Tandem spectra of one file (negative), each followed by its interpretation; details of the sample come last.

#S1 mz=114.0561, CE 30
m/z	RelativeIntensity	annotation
41.999	134	CNO- (C4H8O lost)
57.035	6	C3H5O- (C2H3NO lost)
66.035	10	C4H4N- (CH4O2 lost)
68.996	19
69.035	6	C4H5O- (CH3NO lost)
70.030	131	C3H4NO- (C2H4O lost)
71.014	96	C3H3O2- (C2H5N lost)
71.050	9	C4H7O- (HNCO lost)
72.009	8	C2H2NO2- (C3H6 lost)
85.030	23	C4H5O2- (CH3N lost)
86.025	7	C3H4NO2- (C2H4 lost)
95.025	39
96.009	14
97.029	7
114.056	999	precursor
Composition C5H8NO2-; not identified further. Retention time: 5.4 min.

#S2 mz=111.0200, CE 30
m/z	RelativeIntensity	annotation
41.015	465
41.999	798	CNO- (C3H3NO lost)
51.964	37
66.035	117
67.030	113	C3H3N2- (CO2 lost)
68.002	234	C2N2O-•
68.025	97
69.009	64	C2HN2O- (C2H2O lost)
78.959	49
97.028	646
111.020	999	precursor
C4H3N2O2-; most likely C4H4N2O2 as [M-H]-. No structure assigned. Retention time: 5.4 min.
Ranked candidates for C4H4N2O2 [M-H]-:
- Uracil, O=c1cc[nH]c(=O)[nH]1: 0.22
- 5-methylimidazole-2,4-dione, CC1=NC(=O)NC1=O: 0.08
- other: 0.70

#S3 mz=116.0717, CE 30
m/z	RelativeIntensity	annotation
41.999	166	CNO- (C4H10O lost)
59.014	117	C2H3O2- (C3H7N lost)
71.014	844	C3H3O2- (C2H7N lost)
72.045	141	C3H6NO- (C2H4O lost)
73.030	433	C3H5O2- (C2H5N lost)
98.025	201
99.926	111
116.072	999	precursor
C5H10NO2-; most likely C5H11NO2 as [M-H]-. No structure assigned. Retention time: 5.4 min.

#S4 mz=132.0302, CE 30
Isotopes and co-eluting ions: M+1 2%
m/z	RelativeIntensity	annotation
41.999	60	CNO- (C3H6O3 lost)
43.019	20
58.030	26
59.014	13
70.030	158	C3H4NO- (CH2O3 lost)
71.014	333	C3H3O2- (CH3NO2 lost)
71.025	59
72.009	78	C2H2NO2- (C2H4O2 lost)
72.993	64	C2HO3- (C2H5NO lost)
87.009	13
88.040	878	C3H6NO2- (CO2 lost)
89.025	52	C3H5O3- (HNCO lost)
89.044	103
90.045	21
95.025	88
113.036	398
114.020	516	C4H4NO3- (H2O lost)
115.004	999	C4H3O4- (NH3 lost)
132.030	588	precursor
Composition C4H6NO4-; not identified further. Likely class: Carboxylic acids and derivatives. Retention time: 5.4 min.

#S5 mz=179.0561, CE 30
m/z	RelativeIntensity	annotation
59.014	274	C2H3O2- (C4H8O4 lost)
66.010	205
71.014	158	C3H3O2- (C3H8O4 lost)
73.030	134	C3H5O2- (C3H6O4 lost)
78.959	722
80.965	94
85.030	163	C4H5O2- (C2H6O4 lost)
87.009	899	C3H3O3- (C3H8O3 lost)
89.025	242	C3H5O3- (C3H6O3 lost)
90.924	115
94.005	319
97.030	168	C5H5O2- (CH6O4 lost)
99.009	458	C4H3O3- (C2H8O3 lost)
101.024	180	C4H5O3- (C2H6O3 lost)
108.934	327
109.041	133
111.031	149
117.019	256	C4H5O4- (C2H6O2 lost)
125.025	147	C6H5O3- (3 H2O lost)
135.045	127
135.056	318
136.027	361
136.040	150
137.011	429
141.020	101
161.010	354
161.046	928	C6H9O5- (H2O lost)
179.057	999	precursor
Composition C6H11O6-; not identified further. Retention time: 5.4 min.
Ranked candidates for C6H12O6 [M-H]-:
- 6-(hydroxymethyl)oxane-3,3,4,5-tetrol, OCC1OCC(O)(O)C(O)C1O: 0.06
- myo-Inositol, OC1C(O)C(O)C(O)C(O)C1O: 0.06
- other: 0.88

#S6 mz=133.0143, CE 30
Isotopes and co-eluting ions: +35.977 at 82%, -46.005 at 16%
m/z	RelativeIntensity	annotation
43.019	20
59.014	10
71.014	375	C3H3O2- (CH2O3 lost)
72.009	17
72.017	11
72.993	82	C2HO3- (C2H4O2 lost)
87.009	20
88.040	723
89.024	53	C3H5O3- (CO2 lost)
89.044	45
107.036	13
114.020	43
114.040	18
115.004	999	C4H3O4- (H2O lost)
116.007	46
133.014	397	precursor
Composition C4H5O5-; not identified further. Retention time: 5.3 min.

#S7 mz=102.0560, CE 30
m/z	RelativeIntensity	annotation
56.996	133
57.034	726	C3H5O- (CH3NO lost)
59.014	288	C2H3O2- (C2H5N lost)
73.030	277	C3H5O2- (CH3N lost)
73.041	145
74.025	116	C2H4NO2- (C2H4 lost)
102.056	999	precursor
C4H8NO2-; most likely C4H9NO2 as [M-H]-. No structure assigned. Retention time: 5.4 min.

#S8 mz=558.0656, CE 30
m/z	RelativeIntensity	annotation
66.011	23
78.959	331	O3P-
96.970	347	H2O4P-
99.028	21
138.980	28
150.980	49	C3H4O5P-
158.926	48
168.991	31
186.088	24
201.073	33
202.079	999
203.087	473
211.001	39
272.957	26
300.049	37
313.044	77	C8H14N2O9P-
326.879	21
346.055	379
347.058	34
408.012	47	C10H12N5O9P2- (C5H10O5 lost)
486.129	36
558.064	44	precursor
Adenosine 5'-diphosphoribose, Nc1ncnc2c1ncn2C1OC(COP(=O)(O)OP(=O)(O)OCC2OC(O)C(O)C2O)C(O)C1O or a close isomer (C15H23N5O14P2, [M-H]-). Retention time: 5.4 min.
Ranked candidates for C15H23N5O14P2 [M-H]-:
- Adenosine 5'-diphosphoribose, Nc1ncnc2c1ncn2C1OC(COP(=O)(O)OP(=O)(O)OCC2OC(O)C(O)C2O)C(O)C1O: 0.28
- other: 0.72

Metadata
Acquired on: Thermo Orbitrap Exploris 120
Run type: pooled QC
Run details: chromatography: HILIC; ACQUITY UPLC BEH Amide (150 x 2.1 mm, 1.7 μm); material: Tumor cells
Data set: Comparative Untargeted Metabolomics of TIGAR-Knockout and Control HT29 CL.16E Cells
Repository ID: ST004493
